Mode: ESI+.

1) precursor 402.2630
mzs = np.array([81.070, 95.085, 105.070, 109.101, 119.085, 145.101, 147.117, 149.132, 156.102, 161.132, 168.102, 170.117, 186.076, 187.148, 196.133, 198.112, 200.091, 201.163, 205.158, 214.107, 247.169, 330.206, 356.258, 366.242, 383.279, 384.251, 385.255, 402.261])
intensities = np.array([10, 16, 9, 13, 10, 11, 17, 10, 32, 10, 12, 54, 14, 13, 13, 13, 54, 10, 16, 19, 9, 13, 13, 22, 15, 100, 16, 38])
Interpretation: Ion C24H36NO4+, likely [M+H]+ of C24H35NO4; structure open. Estimated probability 0.98. Retention 579 s.
Ranked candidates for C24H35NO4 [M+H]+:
  CC1=CC2CCCC(C)C2C(C(O)=C2C(=O)C(C(C)C)N(C)C2=O)C1C1OC1C (0.11)
  CC(C)C1C(=O)C(=C(O)C2C3C(C)CCCC3C=CC2C2(C)OC2C)C(=O)N1C (in silico) (0.03)
  not listed (0.86)
Peaks:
  81.070 C6H9+
  95.085 C7H11+
  105.070 C8H9+
  109.101 C8H13+
  119.085 C9H11+
  145.101 C11H13+
  147.117 C11H15+
  149.132 C11H17+
  156.102 C8H14NO2+
  161.132 C12H17+
  168.102 C9H14NO2+
  170.117 C9H16NO2+
  186.076 C8H12NO4+
  187.148 C14H19+
  196.133 C11H18NO2+
  198.112 C10H16NO3+
  200.091 C9H14NO4+
  201.163 C15H21+
  205.158 C14H21O+
  214.107 C10H16NO4+
  247.169 C16H23O2+
  330.206 C20H28NO3+
  356.258 C23H34NO2+
  366.242 C24H32NO2+
  384.251 C24H34NO3+
  402.261 precursor

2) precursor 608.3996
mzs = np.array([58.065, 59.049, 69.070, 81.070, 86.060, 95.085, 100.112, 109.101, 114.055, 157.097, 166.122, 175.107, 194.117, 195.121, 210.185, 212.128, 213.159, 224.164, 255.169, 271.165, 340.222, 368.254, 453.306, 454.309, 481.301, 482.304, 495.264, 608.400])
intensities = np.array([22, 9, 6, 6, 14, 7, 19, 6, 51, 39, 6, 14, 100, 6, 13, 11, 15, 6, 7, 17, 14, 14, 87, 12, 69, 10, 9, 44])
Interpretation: Ion C31H54N5O7+, likely [M+H]+ of C31H53N5O7; structure open. Estimated probability 0.98. Retention 581 s.
Ranked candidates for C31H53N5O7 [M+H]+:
  CCC(C)C1NC(=O)C2CCCN2C(=O)C(C(C)CC)OC(=O)CCNC(=O)C(C)N(C)C(=O)C(C(C)CC)N(C)C1=O (0.07)
  CCC(C)C1N=C(O)C2CCCN2C(=O)C(CC(C)C)OC(=O)CCN=C(O)C(C)N(C)C(=O)C(C(C)CC)N(C)C1=O (0.06)
  not listed (0.87)
Peaks:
  58.065 C3H8N+
  59.049 C3H7O+
  69.070 C5H9+
  81.070 C6H9+
  86.060 C4H8NO+
  95.085 C7H11+
  100.112 C6H14N+
  109.101 C8H13+
  114.055 C5H8NO2+
  157.097 C7H13N2O2+
  166.122 C10H16NO+
  175.107 C7H15N2O3+
  194.117 C11H16NO2+
  210.185 C13H24NO+
  212.128 C11H18NO3+
  213.159 C11H21N2O2+
  224.164 C13H22NO2+
  271.165 C13H23N2O4+
  340.222 C17H30N3O4+
  368.254 C19H34N3O4+
  453.306 C23H41N4O5+
  481.301 C24H41N4O6+
  608.400 precursor

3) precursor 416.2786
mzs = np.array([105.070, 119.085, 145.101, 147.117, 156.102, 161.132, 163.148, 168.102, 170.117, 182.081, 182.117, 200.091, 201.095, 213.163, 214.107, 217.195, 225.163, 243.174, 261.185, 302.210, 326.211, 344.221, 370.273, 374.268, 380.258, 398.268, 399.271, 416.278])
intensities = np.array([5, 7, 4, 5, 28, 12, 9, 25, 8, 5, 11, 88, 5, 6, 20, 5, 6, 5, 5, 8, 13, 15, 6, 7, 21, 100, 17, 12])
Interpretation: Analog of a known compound (CCC(C)c1c(O)c(C(=O)C2C3C(C)CC(C)CC3C=CC2C2(C)OC2C)c(O)n1C); mass difference -14.0157, -CH2. 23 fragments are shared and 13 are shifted. Likely C25H37NO4, observed as [M+H]+. Probably one CH2 fewer (demethylated form or lower homolog); the site is not known. Treat the relationship as a lead only. Retention 583 s.
Peaks:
  105.070 C8H9+
  119.085 C9H11+
  145.101 C11H13+
  147.117 C11H15+
  156.102 C8H14NO2+
  161.132 C12H17+
  163.148 C12H19+
  168.102 C9H14NO2+
  170.117 C9H16NO2+
  182.081 C9H12NO3+
  182.117 C10H16NO2+
  200.091 C9H14NO4+
  213.163 C16H21+
  214.107 C10H16NO4+
  217.195 C16H25+
  225.163 C17H21+
  243.174 C17H23O+
  261.185 C17H25O2+
  302.210 C19H28NO2+
  326.211 C21H28NO2+
  344.221 C21H30NO3+
  370.273 C24H36NO2+
  374.268 C23H36NO3+
  380.258 C25H34NO2+
  398.268 C25H36NO3+
  416.278 precursor

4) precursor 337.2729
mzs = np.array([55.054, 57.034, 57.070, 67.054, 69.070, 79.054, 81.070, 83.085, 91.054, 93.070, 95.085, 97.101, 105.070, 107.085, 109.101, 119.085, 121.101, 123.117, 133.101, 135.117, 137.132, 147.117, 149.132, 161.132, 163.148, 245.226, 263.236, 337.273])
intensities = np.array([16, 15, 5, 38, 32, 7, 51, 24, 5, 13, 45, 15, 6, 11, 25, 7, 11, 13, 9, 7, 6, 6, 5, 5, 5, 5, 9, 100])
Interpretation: Ion formula C21H37O3+; adduct and structure open. Estimated probability 1.00. Retention 585 s.
Peaks:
  55.054 C4H7+
  57.034 C3H5O+
  57.070 C4H9+
  67.054 C5H7+
  69.070 C5H9+
  79.054 C6H7+
  81.070 C6H9+
  83.085 C6H11+
  91.054 C7H7+
  93.070 C7H9+
  95.085 C7H11+
  97.101 C7H13+
  105.070 C8H9+
  107.085 C8H11+
  109.101 C8H13+
  119.085 C9H11+
  123.117 C9H15+
  133.101 C10H13+
  135.117 C10H15+
  137.132 C10H17+
  147.117 C11H15+
  149.132 C11H17+
  161.132 C12H17+
  163.148 C12H19+
  245.226 C18H29+
  263.236 C18H31O+
  337.273 precursor

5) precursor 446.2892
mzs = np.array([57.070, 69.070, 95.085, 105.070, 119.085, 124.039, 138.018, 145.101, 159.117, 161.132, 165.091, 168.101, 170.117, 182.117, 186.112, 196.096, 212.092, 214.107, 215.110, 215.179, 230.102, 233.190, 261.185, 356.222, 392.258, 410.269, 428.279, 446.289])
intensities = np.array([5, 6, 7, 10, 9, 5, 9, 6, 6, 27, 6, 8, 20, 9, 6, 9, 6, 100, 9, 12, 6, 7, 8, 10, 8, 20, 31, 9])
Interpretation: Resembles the [M+H]+ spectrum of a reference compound (CCC(C)c1c(O)c(C(=O)C2C3C(C)CC(C)CC3C=CC2C2(C)OC2C)c(O)n1C, m/z 430.2952); the precursor differs by +O. (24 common, 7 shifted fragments) That gives C26H39NO5 ([M+H]+). The formula is firmer than the structure. Retention 585 s.
Peaks:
  57.070 C4H9+
  69.070 C5H9+
  95.085 C7H11+
  105.070 C8H9+
  119.085 C9H11+
  145.101 C11H13+
  159.117 C12H15+
  161.132 C12H17+
  168.101 C9H14NO2+
  170.117 C9H16NO2+
  182.117 C10H16NO2+
  186.112 C9H16NO3+
  196.096 C10H14NO3+
  212.092 C10H14NO4+
  214.107 C10H16NO4+
  215.179 C16H23+
  230.102 C10H16NO5+
  233.190 C16H25O+
  261.185 C17H25O2+
  356.222 C22H30NO3+
  410.269 C26H36NO3+
  428.279 C26H38NO4+
  446.289 precursor

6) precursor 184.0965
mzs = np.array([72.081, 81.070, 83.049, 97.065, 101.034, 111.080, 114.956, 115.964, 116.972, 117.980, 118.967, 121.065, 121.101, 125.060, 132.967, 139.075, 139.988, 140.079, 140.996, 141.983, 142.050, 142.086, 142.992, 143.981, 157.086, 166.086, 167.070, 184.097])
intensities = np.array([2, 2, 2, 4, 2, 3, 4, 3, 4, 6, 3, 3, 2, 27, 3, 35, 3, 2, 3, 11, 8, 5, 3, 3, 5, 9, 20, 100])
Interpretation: Ion formula C9H14NO3+; adduct and structure open. Estimated probability 0.99. Retention 587 s.
Ranked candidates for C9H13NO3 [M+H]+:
  3-Aipta, CC(=O)C1=C(O)C(C(C)C)NC1=O (0.10)
  not listed (0.90)
Peaks:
  72.081 C4H10N+
  81.070 C6H9+
  83.049 C5H7O+
  97.065 C6H9O+
  111.080 C7H11O+
  121.065 C8H9O+
  125.060 C7H9O2+
  139.075 C8H11O2+
  142.050 C6H8NO3+
  142.086 C7H12NO2+
  157.086 C8H13O3+
  166.086 C9H12NO2+
  167.070 C9H11O3+
  184.097 precursor

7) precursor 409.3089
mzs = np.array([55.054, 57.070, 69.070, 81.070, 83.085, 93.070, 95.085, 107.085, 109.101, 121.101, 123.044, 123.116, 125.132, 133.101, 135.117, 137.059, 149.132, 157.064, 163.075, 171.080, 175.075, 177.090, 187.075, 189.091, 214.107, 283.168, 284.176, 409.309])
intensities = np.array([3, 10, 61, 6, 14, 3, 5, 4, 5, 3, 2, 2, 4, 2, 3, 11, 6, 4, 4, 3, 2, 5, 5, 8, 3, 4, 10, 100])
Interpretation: Tentative composition C28H41O2+. Estimated probability 0.77. Retention 589 s.
Peaks:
  55.054 C4H7+
  57.070 C4H9+
  69.070 C5H9+
  81.070 C6H9+
  83.085 C6H11+
  93.070 C7H9+
  95.085 C7H11+
  107.085 C8H11+
  109.101 C8H13+
  123.044 C7H7O2+
  125.132 C9H17+
  135.117 C10H15+
  137.059 C8H9O2+
  149.132 C11H17+
  157.064 C11H9O+
  163.075 C10H11O2+
  171.080 C12H11O+
  177.090 C11H13O2+
  187.075 C12H11O2+
  189.091 C12H13O2+
  283.168 C19H23O2+
  284.176 C19H24O2+•
  409.309 precursor

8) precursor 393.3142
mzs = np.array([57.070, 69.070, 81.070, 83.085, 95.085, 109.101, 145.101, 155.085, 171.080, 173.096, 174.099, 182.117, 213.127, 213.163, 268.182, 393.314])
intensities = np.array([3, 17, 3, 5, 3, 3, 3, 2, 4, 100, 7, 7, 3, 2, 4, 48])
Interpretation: Ion C28H41O+, likely [M+H]+ of C28H40O; structure open. Estimated probability 0.90. Retention 591 s.
Ranked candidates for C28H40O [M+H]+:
  ergosta-4,6,8,22-tetraen-3-one, CC(C)C(C)C=CC(C)C1CCC2C3=C(CCC21C)C1(C)CCC(=O)C=C1C=C3 (0.30)
  Cc1c2c(cc3c1CCC1(C)C3CCC1C(C)C=CC(C)C(C)C)CCC(=O)C2 (in silico) (0.03)
  not listed (0.67)
Peaks:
  69.070 C5H9+
  83.085 C6H11+
  173.096 C12H13O+
  393.314 precursor

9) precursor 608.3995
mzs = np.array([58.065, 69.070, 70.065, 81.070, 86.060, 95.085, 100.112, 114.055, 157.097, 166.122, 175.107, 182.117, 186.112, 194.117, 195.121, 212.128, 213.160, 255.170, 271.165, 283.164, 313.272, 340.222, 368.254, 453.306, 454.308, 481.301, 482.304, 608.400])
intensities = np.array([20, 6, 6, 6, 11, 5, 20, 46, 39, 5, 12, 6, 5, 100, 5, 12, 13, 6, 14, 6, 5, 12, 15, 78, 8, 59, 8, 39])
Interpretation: Ion C31H54N5O7+, likely [M+H]+ of C31H53N5O7; structure open. Class: Peptidomimetics. Estimated probability 1.00. Retention 592 s.
Ranked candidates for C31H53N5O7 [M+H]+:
  CCC(C)C1NC(=O)C2CCCN2C(=O)C(C(C)CC)OC(=O)CCNC(=O)C(C)N(C)C(=O)C(C(C)CC)N(C)C1=O (0.07)
  CCC(C)C1N=C(O)C2CCCN2C(=O)C(CC(C)C)OC(=O)CCN=C(O)C(C)N(C)C(=O)C(C(C)CC)N(C)C1=O (0.06)
  not listed (0.87)
Peaks:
  58.065 C3H8N+
  69.070 C5H9+
  70.065 C4H8N+
  81.070 C6H9+
  86.060 C4H8NO+
  95.085 C7H11+
  100.112 C6H14N+
  114.055 C5H8NO2+
  157.097 C7H13N2O2+
  166.122 C10H16NO+
  175.107 C7H15N2O3+
  182.117 C10H16NO2+
  186.112 C9H16NO3+
  194.117 C11H16NO2+
  212.128 C11H18NO3+
  213.160 C11H21N2O2+
  255.170 C13H23N2O3+
  271.165 C13H23N2O4+
  283.164 C14H23N2O4+
  313.272 C19H37O3+
  340.222 C17H30N3O4+
  368.254 C19H34N3O4+
  453.306 C23H41N4O5+
  481.301 C24H41N4O6+
  608.400 precursor

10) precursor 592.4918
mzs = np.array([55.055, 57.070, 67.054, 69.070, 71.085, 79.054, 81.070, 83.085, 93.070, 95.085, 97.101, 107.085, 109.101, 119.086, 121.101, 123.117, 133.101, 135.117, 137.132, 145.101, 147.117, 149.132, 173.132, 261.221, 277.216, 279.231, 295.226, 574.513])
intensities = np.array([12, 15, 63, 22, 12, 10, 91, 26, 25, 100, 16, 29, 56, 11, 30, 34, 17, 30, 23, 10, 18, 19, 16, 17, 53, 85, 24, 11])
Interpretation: Ion C36H66NO5+, likely [M+NH4]+ of C36H62O5; structure open. Estimated probability 0.88. Retention 593 s.
Peaks:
  55.055 C4H7+
  57.070 C4H9+
  67.054 C5H7+
  69.070 C5H9+
  71.085 C5H11+
  79.054 C6H7+
  81.070 C6H9+
  83.085 C6H11+
  93.070 C7H9+
  95.085 C7H11+
  97.101 C7H13+
  107.085 C8H11+
  109.101 C8H13+
  119.086 C9H11+
  123.117 C9H15+
  133.101 C10H13+
  135.117 C10H15+
  137.132 C10H17+
  145.101 C11H13+
  147.117 C11H15+
  149.132 C11H17+
  173.132 C13H17+
  261.221 C18H29O+
  277.216 C18H29O2+
  279.231 C18H31O2+
  295.226 C18H31O3+

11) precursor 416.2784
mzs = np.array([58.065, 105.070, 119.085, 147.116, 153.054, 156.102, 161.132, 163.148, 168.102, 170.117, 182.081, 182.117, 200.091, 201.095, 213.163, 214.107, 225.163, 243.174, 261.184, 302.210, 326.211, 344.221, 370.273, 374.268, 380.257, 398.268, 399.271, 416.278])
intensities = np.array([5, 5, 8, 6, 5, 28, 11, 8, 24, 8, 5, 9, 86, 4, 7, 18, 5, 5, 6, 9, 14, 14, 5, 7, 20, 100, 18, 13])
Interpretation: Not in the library, but it fragments like a known compound (CCC(C)c1c(O)c(C(=O)C2C3C(C)CC(C)CC3C=CC2C2(C)OC2C)c(O)n1C) offset by -14.0157 = -CH2. (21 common, 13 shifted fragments) So [M+H]+ of C25H37NO4. Probably one CH2 fewer (demethylated form or lower homolog); the site is not known. The scaffold is a hypothesis. Retention 594 s.
Peaks:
  105.070 C8H9+
  119.085 C9H11+
  147.116 C11H15+
  156.102 C8H14NO2+
  161.132 C12H17+
  163.148 C12H19+
  168.102 C9H14NO2+
  170.117 C9H16NO2+
  182.081 C9H12NO3+
  182.117 C10H16NO2+
  200.091 C9H14NO4+
  213.163 C16H21+
  214.107 C10H16NO4+
  225.163 C17H21+
  243.174 C17H23O+
  261.184 C17H25O2+
  302.210 C19H28NO2+
  326.211 C21H28NO2+
  344.221 C21H30NO3+
  370.273 C24H36NO2+
  374.268 C23H36NO3+
  380.257 C25H34NO2+
  398.268 C25H36NO3+
  416.278 precursor

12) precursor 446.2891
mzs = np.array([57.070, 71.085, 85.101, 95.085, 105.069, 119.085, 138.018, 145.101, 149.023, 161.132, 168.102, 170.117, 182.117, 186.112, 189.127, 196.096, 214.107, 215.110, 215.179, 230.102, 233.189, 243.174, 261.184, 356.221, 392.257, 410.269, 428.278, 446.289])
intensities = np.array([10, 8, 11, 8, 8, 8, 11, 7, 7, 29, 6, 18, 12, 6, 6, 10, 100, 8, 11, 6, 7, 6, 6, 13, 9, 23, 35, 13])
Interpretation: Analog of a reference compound (CCC(C)c1c(O)c(C(=O)C2C3C(C)CC(C)CC3C=CC2C2(C)OC2C)c(O)n1C); mass difference +15.9949, +O. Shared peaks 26, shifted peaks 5. Ion C26H40NO5+, neutral C26H39NO5. The scaffold is a hypothesis. Retention 597 s.
Peaks:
  57.070 C4H9+
  95.085 C7H11+
  105.069 C8H9+
  119.085 C9H11+
  145.101 C11H13+
  161.132 C12H17+
  168.102 C9H14NO2+
  170.117 C9H16NO2+
  182.117 C10H16NO2+
  186.112 C9H16NO3+
  189.127 C13H17O+
  196.096 C10H14NO3+
  214.107 C10H16NO4+
  215.179 C16H23+
  230.102 C10H16NO5+
  233.189 C16H25O+
  243.174 C17H23O+
  261.184 C17H25O2+
  356.221 C22H30NO3+
  410.269 C26H36NO3+
  428.278 C26H38NO4+
  446.289 precursor

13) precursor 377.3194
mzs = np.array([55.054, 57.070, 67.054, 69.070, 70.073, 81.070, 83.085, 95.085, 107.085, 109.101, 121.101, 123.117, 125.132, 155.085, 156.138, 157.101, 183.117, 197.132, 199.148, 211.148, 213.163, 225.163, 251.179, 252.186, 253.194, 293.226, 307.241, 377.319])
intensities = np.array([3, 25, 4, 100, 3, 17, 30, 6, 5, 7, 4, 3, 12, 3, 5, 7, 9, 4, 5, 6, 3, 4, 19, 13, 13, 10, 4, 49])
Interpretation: Ion formula C28H41+; adduct and structure open. Estimated probability 1.00. Retention 598 s.
Peaks:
  57.070 C4H9+
  67.054 C5H7+
  69.070 C5H9+
  81.070 C6H9+
  83.085 C6H11+
  95.085 C7H11+
  107.085 C8H11+
  109.101 C8H13+
  125.132 C9H17+
  157.101 C12H13+
  183.117 C14H15+
  199.148 C15H19+
  211.148 C16H19+
  251.179 C19H23+
  252.186 C19H24+•
  253.194 C19H25+
  293.226 C22H29+
  377.319 precursor

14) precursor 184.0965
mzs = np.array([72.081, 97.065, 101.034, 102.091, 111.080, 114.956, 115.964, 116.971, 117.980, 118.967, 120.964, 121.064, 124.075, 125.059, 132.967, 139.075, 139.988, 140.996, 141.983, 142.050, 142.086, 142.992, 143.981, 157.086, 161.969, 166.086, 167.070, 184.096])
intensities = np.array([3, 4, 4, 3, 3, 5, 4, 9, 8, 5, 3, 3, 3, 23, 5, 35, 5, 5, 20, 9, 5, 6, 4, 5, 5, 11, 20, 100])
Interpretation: Ion formula C9H14NO3+; adduct and structure open. Estimated probability 0.99. Retention 599 s.
Ranked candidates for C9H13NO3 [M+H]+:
  3-Aipta, CC(=O)C1=C(O)C(C(C)C)NC1=O (0.10)
  not listed (0.90)
Peaks:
  72.081 C4H10N+
  97.065 C6H9O+
  102.091 C5H12NO+
  111.080 C7H11O+
  121.064 C8H9O+
  124.075 C7H10NO+
  125.059 C7H9O2+
  139.075 C8H11O2+
  142.050 C6H8NO3+
  142.086 C7H12NO2+
  157.086 C8H13O3+
  166.086 C9H12NO2+
  167.070 C9H11O3+
  184.096 precursor

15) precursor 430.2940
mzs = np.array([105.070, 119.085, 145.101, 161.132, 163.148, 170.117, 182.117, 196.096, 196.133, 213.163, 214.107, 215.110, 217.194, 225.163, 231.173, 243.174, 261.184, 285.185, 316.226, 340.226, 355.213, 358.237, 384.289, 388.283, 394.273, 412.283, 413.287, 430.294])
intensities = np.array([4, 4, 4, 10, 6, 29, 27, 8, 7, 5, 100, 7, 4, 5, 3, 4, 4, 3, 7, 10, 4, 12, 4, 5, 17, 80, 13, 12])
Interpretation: [M+H]+ of C26H39NO4; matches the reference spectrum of CCC(C)c1c(O)c(C(=O)C2C3C(C)CC(C)CC3C=CC2C2(C)OC2C)c(O)n1C. Retention 599 s.
Peaks:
  105.070 C8H9+
  119.085 C9H11+
  145.101 C11H13+
  161.132 C12H17+
  163.148 C12H19+
  170.117 C9H16NO2+ (*c1c(O)c(C(C)CC)n(C)c1O)
  182.117 C10H16NO2+
  196.096 C10H14NO3+ (*C(=O)c1c(O)c(C(C)CC)n(C)c1O)
  196.133 C11H18NO2+
  213.163 C16H21+
  214.107 C10H16NO4+
  217.194 C16H25+
  225.163 C17H21+
  231.173 C16H23O+
  243.174 C17H23O+
  261.184 C17H25O2+ (*C(=O)C1C2C(C)CC(C)CC2C=CC1C1(C)OC1C)
  285.185 C19H25O2+
  316.226 C20H30NO2+
  340.226 C22H30NO2+
  358.237 C22H32NO3+ (*C1C=CC2CC(C)CC(C)C2C1C(=O)c1c(O)c(C(C)CC)n(C)c1O)
  384.289 C25H38NO2+
  388.283 C24H38NO3+
  394.273 C26H36NO2+
  412.283 C26H38NO3+
  430.294 precursor

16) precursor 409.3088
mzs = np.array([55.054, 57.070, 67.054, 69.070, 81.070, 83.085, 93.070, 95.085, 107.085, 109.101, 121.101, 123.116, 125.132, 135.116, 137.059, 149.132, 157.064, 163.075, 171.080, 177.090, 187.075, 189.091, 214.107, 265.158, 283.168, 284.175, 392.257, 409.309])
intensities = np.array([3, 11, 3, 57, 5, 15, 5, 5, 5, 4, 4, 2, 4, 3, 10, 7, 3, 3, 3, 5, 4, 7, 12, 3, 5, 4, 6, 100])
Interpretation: Ion formula C28H41O2+; adduct and structure open. Estimated probability 0.96. Retention 600 s.
Ranked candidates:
  ganodesterone, CC(C)C(C)C=CC(C)C1CCC2C3=CC(=O)C4=CC(=O)CCC4(C)C3CCC21C as [M+H]+ (0.22)
  3beta,5alpha,9alpha-trihydroxyergosta-7,22-dien-6-one, CC(C)C(C)C=CC(C)C1CCC2C3=CC(=O)C4(O)CC(O)CCC4(C)C3(O)CCC21C as [M+H-2H2O]+ (0.03)
  not listed (0.75)
Peaks:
  55.054 C4H7+
  57.070 C4H9+
  67.054 C5H7+
  69.070 C5H9+
  81.070 C6H9+
  83.085 C6H11+
  93.070 C7H9+
  95.085 C7H11+
  107.085 C8H11+
  109.101 C8H13+
  123.116 C9H15+
  125.132 C9H17+
  135.116 C10H15+
  137.059 C8H9O2+
  149.132 C11H17+
  157.064 C11H9O+
  163.075 C10H11O2+
  171.080 C12H11O+
  177.090 C11H13O2+
  187.075 C12H11O2+
  189.091 C12H13O2+
  265.158 C19H21O+
  283.168 C19H23O2+
  409.309 precursor

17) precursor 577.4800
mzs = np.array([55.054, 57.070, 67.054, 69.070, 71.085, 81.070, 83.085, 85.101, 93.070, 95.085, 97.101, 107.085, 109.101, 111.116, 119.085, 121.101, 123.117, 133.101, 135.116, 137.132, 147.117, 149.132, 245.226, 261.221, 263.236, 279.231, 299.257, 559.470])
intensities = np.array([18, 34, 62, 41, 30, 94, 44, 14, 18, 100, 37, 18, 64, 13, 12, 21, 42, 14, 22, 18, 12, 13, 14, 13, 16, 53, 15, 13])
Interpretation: Tentative composition C36H65O5+. This ion alone may not settle the call. Estimated probability 0.63. Retention 601 s.
Peaks:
  55.054 C4H7+
  57.070 C4H9+
  67.054 C5H7+
  69.070 C5H9+
  71.085 C5H11+
  81.070 C6H9+
  83.085 C6H11+
  85.101 C6H13+
  93.070 C7H9+
  95.085 C7H11+
  97.101 C7H13+
  107.085 C8H11+
  109.101 C8H13+
  111.116 C8H15+
  119.085 C9H11+
  123.117 C9H15+
  133.101 C10H13+
  135.116 C10H15+
  137.132 C10H17+
  147.117 C11H15+
  149.132 C11H17+
  245.226 C18H29+
  261.221 C18H29O+
  263.236 C18H31O+
  279.231 C18H31O2+
  299.257 C18H35O3+
  559.470 C36H63O4+

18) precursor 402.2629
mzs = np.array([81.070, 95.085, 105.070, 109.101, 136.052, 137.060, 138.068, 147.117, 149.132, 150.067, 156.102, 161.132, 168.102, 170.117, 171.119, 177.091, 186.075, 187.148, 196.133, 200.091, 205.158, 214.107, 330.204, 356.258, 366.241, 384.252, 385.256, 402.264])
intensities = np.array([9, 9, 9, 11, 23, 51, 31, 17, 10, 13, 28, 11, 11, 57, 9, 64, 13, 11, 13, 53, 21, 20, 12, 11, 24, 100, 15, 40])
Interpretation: Ion C24H36NO4+, likely [M+H]+ of C24H35NO4; structure open. Estimated probability 0.95. Retention 602 s.
Peaks:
  81.070 C6H9+
  95.085 C7H11+
  105.070 C8H9+
  109.101 C8H13+
  136.052 C8H8O2+•
  137.060 C8H9O2+
  138.068 C8H10O2+•
  147.117 C11H15+
  149.132 C11H17+
  150.067 C9H10O2+•
  156.102 C8H14NO2+
  161.132 C12H17+
  168.102 C9H14NO2+
  170.117 C9H16NO2+
  177.091 C11H13O2+
  186.075 C8H12NO4+
  187.148 C14H19+
  196.133 C11H18NO2+
  200.091 C9H14NO4+
  205.158 C14H21O+
  214.107 C10H16NO4+
  356.258 C23H34NO2+
  366.241 C24H32NO2+
  384.252 C24H34NO3+
  402.264 precursor

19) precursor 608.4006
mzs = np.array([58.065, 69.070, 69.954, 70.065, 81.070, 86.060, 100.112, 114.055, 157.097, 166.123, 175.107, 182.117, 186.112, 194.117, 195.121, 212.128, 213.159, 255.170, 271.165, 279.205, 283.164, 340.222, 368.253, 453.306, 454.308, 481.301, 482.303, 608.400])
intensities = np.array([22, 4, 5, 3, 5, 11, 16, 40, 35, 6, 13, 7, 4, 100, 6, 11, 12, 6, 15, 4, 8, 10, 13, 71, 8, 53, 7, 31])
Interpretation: Ion C31H54N5O7+, likely [M+H]+ of C31H53N5O7; structure open. Estimated probability 1.00. Retention 603 s.
Ranked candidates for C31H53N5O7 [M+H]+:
  CCC(C)C1NC(=O)C2CCCN2C(=O)C(C(C)CC)OC(=O)CCNC(=O)C(C)N(C)C(=O)C(C(C)CC)N(C)C1=O (0.07)
  CCC(C)C1N=C(O)C2CCCN2C(=O)C(CC(C)C)OC(=O)CCN=C(O)C(C)N(C)C(=O)C(C(C)CC)N(C)C1=O (0.06)
  not listed (0.87)
Peaks:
  58.065 C3H8N+
  69.070 C5H9+
  81.070 C6H9+
  86.060 C4H8NO+
  100.112 C6H14N+
  114.055 C5H8NO2+
  157.097 C7H13N2O2+
  166.123 C10H16NO+
  175.107 C7H15N2O3+
  182.117 C10H16NO2+
  194.117 C11H16NO2+
  212.128 C11H18NO3+
  213.159 C11H21N2O2+
  255.170 C13H23N2O3+
  271.165 C13H23N2O4+
  279.205 C16H27N2O2+
  283.164 C14H23N2O4+
  340.222 C17H30N3O4+
  368.253 C19H34N3O4+
  453.306 C23H41N4O5+
  481.301 C24H41N4O6+
  608.400 precursor

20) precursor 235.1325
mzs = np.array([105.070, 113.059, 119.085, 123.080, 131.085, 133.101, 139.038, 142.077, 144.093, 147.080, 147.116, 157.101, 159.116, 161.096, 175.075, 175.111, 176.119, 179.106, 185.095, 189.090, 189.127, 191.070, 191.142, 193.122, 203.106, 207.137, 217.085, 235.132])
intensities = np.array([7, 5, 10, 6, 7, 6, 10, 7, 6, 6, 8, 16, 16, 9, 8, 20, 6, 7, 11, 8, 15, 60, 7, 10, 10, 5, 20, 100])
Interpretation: Ion formula C14H19O3+; adduct and structure open. Estimated probability 0.99. Retention 603 s.
Ranked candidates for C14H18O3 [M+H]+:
  Phomenin B, CC=C(C)C=C(C)c1cc(OC)c(C)c(=O)o1 (0.11)
  CC=C(C)C=C(C)c1oc(=O)cc(OC)c1C (0.07)
  not listed (0.82)
Peaks:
  105.070 C8H9+
  113.059 C6H9O2+
  119.085 C9H11+
  123.080 C8H11O+
  131.085 C10H11+
  133.101 C10H13+
  139.038 C7H7O3+
  142.077 C11H10+•
  147.080 C10H11O+
  147.116 C11H15+
  157.101 C12H13+
  159.116 C12H15+
  161.096 C11H13O+
  175.075 C11H11O2+
  175.111 C12H15O+
  176.119 C12H16O+•
  179.106 C11H15O2+
  185.095 C13H13O+
  189.090 C12H13O2+
  189.127 C13H17O+
  191.070 C11H11O3+
  191.142 C13H19O+
  193.122 C12H17O2+
  203.106 C13H15O2+
  207.137 C13H19O2+
  235.132 precursor

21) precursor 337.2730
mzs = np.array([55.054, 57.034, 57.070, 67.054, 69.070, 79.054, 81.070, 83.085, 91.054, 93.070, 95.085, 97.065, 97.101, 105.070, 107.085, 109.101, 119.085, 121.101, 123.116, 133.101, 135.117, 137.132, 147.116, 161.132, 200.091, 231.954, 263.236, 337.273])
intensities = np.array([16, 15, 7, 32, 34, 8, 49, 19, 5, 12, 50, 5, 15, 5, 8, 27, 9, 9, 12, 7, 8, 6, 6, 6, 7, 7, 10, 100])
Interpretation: Ion formula C21H37O3+; adduct and structure open. Estimated probability 1.00. Retention 604 s.
Peaks:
  55.054 C4H7+
  57.034 C3H5O+
  57.070 C4H9+
  67.054 C5H7+
  69.070 C5H9+
  79.054 C6H7+
  81.070 C6H9+
  83.085 C6H11+
  91.054 C7H7+
  93.070 C7H9+
  95.085 C7H11+
  97.065 C6H9O+
  97.101 C7H13+
  105.070 C8H9+
  107.085 C8H11+
  109.101 C8H13+
  119.085 C9H11+
  123.116 C9H15+
  133.101 C10H13+
  135.117 C10H15+
  137.132 C10H17+
  147.116 C11H15+
  161.132 C12H17+
  263.236 C18H31O+
  337.273 precursor

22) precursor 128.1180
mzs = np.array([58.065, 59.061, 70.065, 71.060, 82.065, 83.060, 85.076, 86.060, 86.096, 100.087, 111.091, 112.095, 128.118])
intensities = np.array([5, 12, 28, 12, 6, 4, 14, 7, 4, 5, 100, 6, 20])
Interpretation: Ion formula C6H14N3+; adduct and structure open. Estimated probability 1.00. Retention 604 s.
Ranked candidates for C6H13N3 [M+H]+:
  2-(2-methyl-4,5-dihydroimidazol-1-yl)ethanamine, CC1=NCCN1CCN (0.10)
  not listed (0.90)
Peaks:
  58.065 C3H8N+
  59.061 C2H7N2+
  70.065 C4H8N+
  71.060 C3H7N2+
  82.065 C5H8N+
  85.076 C4H9N2+
  86.096 C5H12N+
  100.087 C4H10N3+
  111.091 C6H11N2+
  128.118 precursor

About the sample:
Species: Alternaria
MS platform: Q Exactive
Extract: ethyl acetate
Time: 3 weeks
Method: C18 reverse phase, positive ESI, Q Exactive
Material: fungal culture extract
Study: Chemical and Genetic Fungal Diversity
Accession: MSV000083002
